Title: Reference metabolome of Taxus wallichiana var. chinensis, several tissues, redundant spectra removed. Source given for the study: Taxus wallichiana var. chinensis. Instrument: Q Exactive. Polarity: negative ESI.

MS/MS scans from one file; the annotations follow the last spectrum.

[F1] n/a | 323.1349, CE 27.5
(59.0139 999) [C2H3O2-]
(71.0138 165) [C3H3O2-]
(89.0245 311) [C3H5O3-]
(101.0244 135) [C4H5O3-]
(113.0248 122) [C5H5O3-]
(119.0351 89) [C4H7O4-]
(143.0716 26)
(179.0559 27)
(323.1351 880) [C13H23O9- precursor]
[F2] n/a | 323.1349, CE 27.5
(59.0139 999) [C2H3O2-]
(71.0139 57) [C3H3O2-]
(101.0244 42) [C4H5O3-]
(113.0245 25)
(161.0455 31)
(263.1130 59) [C11H19O7-]
(323.1343 38) [C13H23O9- precursor]
[F3] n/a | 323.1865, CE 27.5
(57.0346 58) [C3H5O-]
(59.0137 137) [C2H3O2-]
(71.0502 130) [C4H7O-]
(81.0347 61) [C5H5O-]
(83.0138 207) [C4H3O2-]
(83.0504 40) [C5H7O-]
(95.0504 357) [C6H7O-]
(97.0656 153) [C6H9O-]
(109.0655 41) [C7H9O-]
(113.0606 46) [C6H9O2-]
(123.0451 59) [C7H7O2-]
(123.0816 46) [C8H11O-]
(125.0973 312) [C8H13O-]
(135.0814 175) [C9H11O-]
(163.1128 119) [C11H15O-]
(165.1280 35)
(185.1178 262) [C10H17O3-]
(191.1079 43) [C12H15O2-]
(203.1443 52) [C14H19O-]
(209.1184 999) [C12H17O3-]
(237.1504 56) [C14H21O3-]
(247.1337 126) [C15H19O3-]
(265.1447 260) [C15H21O4-]
(280.1108 428)
(287.1650 103) [C18H23O3-]
(305.1766 257) [C18H25O4-]
(308.1049 157)
(323.1863 702) [C18H27O5- precursor]
[F4] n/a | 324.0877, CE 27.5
(59.0138 77) [C2H3O2-]
(71.0138 209) [C3H3O2-]
(87.0087 186) [C3H3O3-]
(115.0037 102) [C4H3O4-]
(119.0500 55) [C8H7O-]
(120.0454 999) [C7H6NO-]
(131.0503 85) [C9H7O-]
(203.0354 20)
(281.1139 206)
(309.1086 63)
(324.0877 730) [C18H14NO5- precursor]
[F5] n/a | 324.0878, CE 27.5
(59.0138 47) [C2H3O2-]
(71.0138 197) [C3H3O2-]
(87.0087 156) [C3H3O3-]
(115.0036 125) [C4H3O4-]
(119.0506 47) [C8H7O-]
(120.0455 999) [C7H6NO-]
(131.0501 93) [C9H7O-]
(175.0395 22)
(281.1135 47)
(324.0883 701) [C18H14NO5- precursor]
[F6] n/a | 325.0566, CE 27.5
(58.0059 135)
(59.0139 238) [C2H3O2-]
(71.0138 189) [C3H3O2-]
(85.0295 237) [C4H5O2-]
(89.0243 141) [C3H5O3-]
(93.0344 146) [C6H5O-]
(101.0242 194) [C4H5O3-]
(113.0244 194) [C5H5O3-]
(119.0502 200) [C8H7O-]
(135.0454 178) [C8H7O2-]
(147.0456 168) [C9H7O2-]
(157.0655 260) [C11H9O-]
(160.0528 167) [C10H8O2-•]
(161.0609 104) [C10H9O2-]
(163.0613 121)
(165.0558 948) [C9H9O3-]
(173.0606 255) [C11H9O2-]
(175.0401 138) [C10H7O3-]
(175.0769 140) [C11H11O2-]
(177.0554 126) [C10H9O3-]
(189.0195 251)
(190.0273 999) [C10H6O4-•]
(201.0555 135) [C12H9O3-]
(203.0350 121) [C11H7O4-]
(205.0503 97) [C11H9O4-]
(263.0560 664) [C13H11O6-]
(307.0457 548) [C14H11O8-]
(325.0580 141) [C14H13O9- precursor]
[F7] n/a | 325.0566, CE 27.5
(59.0138 101) [C2H3O2-]
(72.9931 304) [C2HO3-]
(75.0087 345) [C2H3O3-]
(87.0086 253) [C3H3O3-]
(93.0345 111) [C6H5O-]
(99.0089 103) [C4H3O3-]
(117.0346 282) [C8H5O-]
(119.0500 204) [C8H7O-]
(124.0071 109)
(133.0293 108) [C8H5O2-]
(135.0299 875) [C4H7O5-]
(135.0456 122) [C8H7O2-]
(145.0297 46) [C9H5O2-]
(147.0453 181) [C9H7O2-]
(163.0402 486) [C9H7O3-]
(165.0554 252) [C9H9O3-]
(175.0398 218) [C10H7O3-]
(177.0557 300) [C10H9O3-]
(189.0193 999)
(190.0271 109) [C10H6O4-•]
(193.0506 142) [C10H9O4-]
(203.0348 351) [C11H7O4-]
(207.0300 45) [C10H7O5-]
(221.0457 124) [C11H9O5-]
(223.0396 91)
(263.0559 134) [C13H11O6-]
(307.0447 108)
(325.0571 192) [C14H13O9- precursor]
[F8] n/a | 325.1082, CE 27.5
(183.0126 37)
(267.0653 64)
(282.0907 54)
(295.0612 111) [C17H11O5-]
(310.0850 999) [C18H14O5-•]
(325.1079 889) [C19H17O5- precursor]
[F9] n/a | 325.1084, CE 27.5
(267.0662 145) [C16H11O4-]
(282.0897 178) [C17H14O4-•]
(282.1198 9)
(295.0627 38)
(297.1132 93) [C18H17O4-]
(310.0849 424) [C18H14O5-•]
(310.1581 17)
(325.1078 999) [C19H17O5- precursor]
[F10] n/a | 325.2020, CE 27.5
(59.0138 37) [C2H3O2-]
(136.0533 22)
(145.0305 19)
(167.1440 90) [C11H19O-]
(193.1599 33)
(207.1761 31)
(249.1861 470) [C16H25O2-]
(275.1655 393) [C17H23O3-]
(281.2130 37) [C17H29O3-]
(293.1760 907) [C17H25O4-]
(307.1916 24)
(310.0835 19)
(310.1219 24)
(325.2019 999) [C18H29O5- precursor]
[F11] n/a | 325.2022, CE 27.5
(59.0138 88) [C2H3O2-]
(71.0138 24)
(83.0503 78) [C5H7O-]
(99.0813 29)
(125.0971 117) [C8H13O-]
(127.0766 214) [C7H11O2-]
(153.0924 200) [C9H13O2-]
(163.1131 29)
(165.1284 34)
(171.1028 151) [C9H15O3-]
(185.1184 229) [C10H17O3-]
(197.1182 244) [C11H17O3-]
(203.0715 29)
(209.1184 765) [C12H17O3-]
(238.1217 34)
(254.0944 29)
(279.1387 278)
(289.1811 132) [C18H25O3-]
(292.1112 210)
(293.1163 88)
(297.1154 29)
(297.1499 44)
(306.1297 29)
(307.1349 931)
(307.1913 999) [C18H27O4-]
(310.0855 98)
(310.1191 29)
(325.2013 838) [C18H29O5- precursor]
[F12] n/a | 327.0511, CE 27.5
(59.0138 23)
(93.0346 28)
(109.0296 82) [C6H5O2-]
(121.0294 71) [C7H5O2-]
(123.0454 92)
(133.0296 25)
(137.0243 84) [C7H5O3-]
(139.0412 22)
(149.0244 324) [C8H5O3-]
(151.0403 121)
(152.1991 21)
(153.0192 109) [C7H5O4-]
(161.0245 331) [C9H5O3-]
(163.0035 225)
(165.0193 650) [C8H5O4-]
(165.0553 40)
(173.0453 41)
(176.0116 209)
(177.0193 999) [C9H5O4-]
(190.0271 148) [C10H6O4-•]
(202.9990 103)
(204.0066 26)
(205.0146 102)
(211.0604 58)
(218.0224 93)
(299.0557 21)
(309.0418 36)
(327.0502 634) [C17H11O7- precursor]
[F13] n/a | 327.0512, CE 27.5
(59.0138 103) [C2H3O2-]
(71.0138 84) [C3H3O2-]
(109.0294 56) [C6H5O2-]
(115.0036 84) [C4H3O4-]
(121.0297 63) [C7H5O2-]
(123.0451 27)
(133.0144 29)
(133.0297 64) [C8H5O2-]
(136.0167 152) [C7H4O3-•]
(137.0246 121) [C7H5O3-]
(145.0295 179) [C9H5O2-]
(146.0331 68)
(147.0356 69)
(149.0243 298) [C8H5O3-]
(151.0402 805)
(161.0245 274) [C9H5O3-]
(163.0041 185)
(165.0194 578) [C8H5O4-]
(176.0114 157)
(177.0194 999) [C9H5O4-]
(190.0278 154) [C10H6O4-•]
(202.9985 71)
(204.0062 35)
(205.0142 74)
(211.0614 489)
(218.0223 100) [C11H6O5-•]
(309.0384 61)
(327.0511 482) [C17H11O7- precursor]
[F14] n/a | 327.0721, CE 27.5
(59.0138 186) [C2H3O2-]
(71.0138 97) [C3H3O2-]
(81.0346 22)
(115.0036 121) [C4H3O4-]
(121.0296 25)
(133.0141 60) [C4H5O5-]
(133.0296 49) [C8H5O2-]
(134.0375 46)
(136.0167 196) [C7H4O3-•]
(137.0246 45) [C7H5O3-]
(145.0293 99) [C9H5O2-]
(147.0352 26)
(149.0244 175) [C8H5O3-]
(151.0401 999) [C8H7O3-]
(161.0244 168) [C9H5O3-]
(163.0032 121)
(164.0111 24)
(165.0192 370) [C8H5O4-]
(165.0558 26)
(176.0114 110)
(177.0193 598) [C9H5O4-]
(190.0267 80)
(202.9989 60)
(205.0146 54)
(211.0613 717) [C10H11O5-]
(218.0225 71)
(309.0402 26)
[F15] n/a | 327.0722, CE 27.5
(59.0138 101) [C2H3O2-]
(71.0138 103) [C3H3O2-]
(73.0294 29)
(85.0295 53) [C4H5O2-]
(89.0244 78) [C3H5O3-]
(93.0345 999) [C6H5O-]
(101.0244 85) [C4H5O3-]
(113.0245 35)
(119.0350 24)
(137.0244 85) [C7H5O3-]
(165.0192 142) [C8H5O4-]
(165.0766 34)
(207.0302 27)
(327.0675 78)
[F16] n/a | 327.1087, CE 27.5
(58.0059 22)
(59.0138 58) [C2H3O2-]
(71.0139 48) [C3H3O2-]
(85.0297 22)
(87.0086 25)
(107.0503 24) [C7H7O-]
(119.0501 90)
(134.0374 249) [C8H6O2-•]
(135.0453 999) [C8H7O2-]
(147.0454 165) [C9H7O2-]
(149.0245 45)
(150.0318 24)
(165.0558 408) [C9H9O3-]
(297.0976 66)
[F17] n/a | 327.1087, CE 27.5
(59.0139 332) [C2H3O2-]
(71.0138 166) [C3H3O2-]
(85.0295 36)
(89.0245 177) [C3H5O3-]
(101.0243 113) [C4H5O3-]
(113.0241 67) [C5H5O3-]
(119.0350 62) [C4H7O4-]
(119.0497 20)
(147.0453 908) [C9H7O2-]
(149.0239 24)
(161.0244 37) [C9H5O3-]
(163.0037 27)
(165.0192 97) [C8H5O4-]
(165.0557 149) [C9H9O3-]
(177.0192 175) [C9H5O4-]
(289.0724 70)
(327.1090 999) [C15H19O8- precursor]
[F18] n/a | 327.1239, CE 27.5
(121.0292 95) [C7H5O2-]
(135.0452 68) [C8H7O2-]
(146.0373 999) [C9H6O2-•]
(161.0608 953) [C10H9O2-]
(165.0555 55) [C9H9O3-]
(166.0634 575) [C9H10O3-•]
(167.0714 450) [C9H11O3-]
(312.1016 60)
(327.1240 747) [C19H19O5- precursor]
[F19] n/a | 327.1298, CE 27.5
(59.0138 693) [C2H3O2-]
(69.0347 20) [C4H5O-]
(71.0138 434) [C3H3O2-]
(73.0294 69) [C3H5O2-]
(75.0088 213)
(83.0139 28) [C4H3O2-]
(85.0294 147) [C4H5O2-]
(87.0087 107) [C3H3O3-]
(89.0245 549) [C3H5O3-]
(93.0345 999)
(95.0139 20) [C5H3O2-]
(97.0296 21)
(99.0088 24) [C4H3O3-]
(101.0245 316) [C4H5O3-]
(113.0245 219) [C5H5O3-]
(119.0350 177) [C4H7O4-]
(137.0246 68)
(165.0195 122)
(165.0768 298) [C6H13O5-]
(179.0558 92) [C6H11O6-]
(207.0294 22)
(267.1088 62)
(327.1299 778) [C12H23O10- precursor]
[F20] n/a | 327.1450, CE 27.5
(55.0188 28)
(59.0138 275) [C2H3O2-]
(71.0138 251) [C3H3O2-]
(73.0295 118) [C3H5O2-]
(83.0140 74) [C4H3O2-]
(85.0294 160) [C4H5O2-]
(89.0243 57) [C3H5O3-]
(95.0142 18)
(99.0087 54) [C4H3O3-]
(101.0244 258) [C4H5O3-]
(113.0246 107) [C5H5O3-]
(161.0455 17)
(165.0920 796) [C10H13O2-]
(312.0999 61)
(327.1458 999) [C16H23O7- precursor]

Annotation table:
F1 (323.1349): Ion formula C13H23O9-; adduct and structure open.
F2 (323.1349): Ion formula C13H23O9-; adduct and structure open. Confidence 1.00.
F3 (323.1865): Ion C18H27O5-, likely [M-H]- of C18H28O5; structure open.
F4 (324.0877): Ion C18H14NO5-, likely [M-H]- of C18H15NO5; structure open. Likely class: Benzene and substituted derivatives.
Possible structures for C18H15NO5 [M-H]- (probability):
- O=C1OC(C(NC(=O)c2ccccc2)c2ccccc2)C(O)=C1O (in silico): 13%
- other: 87%
F5 (324.0878): Ion C18H14NO5-, likely [M-H]- of C18H15NO5; structure open. Likely class: Benzene and substituted derivatives. Confidence 0.93.
Possible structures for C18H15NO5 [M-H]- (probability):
- O=C1OC(C(NC(=O)c2ccccc2)c2ccccc2)C(O)=C1O (in silico): 13%
- other: 87%
F6 (325.0566): Ion C14H13O9-, likely [M-H]- of C14H14O9; structure open. Confidence 0.98.
F7 (325.0566): Ion C14H13O9-, likely [M-H]- of C14H14O9; structure open.
F8 (325.1082): Ion C19H17O5-, likely [M-H]- of C19H18O5; structure open.
F9 (325.1084): Ion C19H17O5-, likely [M-H]- of C19H18O5; structure open.
F10 (325.2020): Ion C18H29O5-, likely [M-H]- of C18H30O5; structure open. Confidence 0.99.
Possible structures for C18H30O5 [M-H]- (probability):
- 11-(2-methoxy-3,4-dimethyl-5-oxofuran-2-yl)undecanoic acid, COC1(CCCCCCCCCCC(=O)O)OC(=O)C(C)=C1C: 19%
- COC(=O)CCCCCCCCCCC1(O)OC(=O)C(C)=C1C: 5%
- CCC=C(C)C=CCCCC1(OC)CC(C)C(CC(=O)O)OO1: 3%
- other: 73%
F11 (325.2022): Ion C18H29O5-, likely [M-H]- of C18H30O5; structure open. Confidence 0.93.
F12 (327.0511): Ion C17H11O7-, likely [M-H]- of C17H12O7; structure open. Confidence 0.96.
F13 (327.0512): Ion formula C17H11O7-; adduct and structure open. Confidence 1.00.
F14 (327.0721): Ion C14H15O9-, likely [M-H]- of C14H16O9; structure open.
F15 (327.0722): Ion C14H15O9-, likely [M-H]- of C14H16O9; structure open. Likely class: Organooxygen compounds.
F16 (327.1087): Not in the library, but it fragments like 2-Hydroxy-4-(2-hydroxyethyl)phenyl-beta-D-glucopyranoside (OCCc1ccc(OC2OC(CO)C(O)C(O)C2O)c(O)c1) offset by +12.0000 = +C. Ion C15H19O8-, neutral C15H20O8. The formula is firmer than the structure.
F17 (327.1087): Ion C15H19O8-, likely [M-H]- of C15H20O8; structure open. Confidence 0.97.
Possible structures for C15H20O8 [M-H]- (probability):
- O=C(O)C(Cc1ccccc1)OC1OC(CO)C(O)C(O)C1O (in silico): 22%
- other: 78%
F18 (327.1239): Ion C19H19O5-, likely [M-H]- of C19H20O5; structure open. Confidence 0.99.
F19 (327.1298): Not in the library, but it fragments like Trehalose (OCC1OC(OC2OC(CO)C(O)C(O)C2O)C(O)C(O)C1O) offset by -13.9793 = +H2 -O. Ion C12H23O10-, neutral C12H24O10. The formula is firmer than the structure.
F20 (327.1450): Ion C16H23O7-, likely [M-H]- of C16H24O7; structure open. Likely class: Fatty Acyls.
Possible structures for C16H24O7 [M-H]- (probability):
- Rhododendrin, CC(CCc1ccc(O)cc1)OC1OC(CO)C(O)C(O)C1O: 48%
- other: 52%
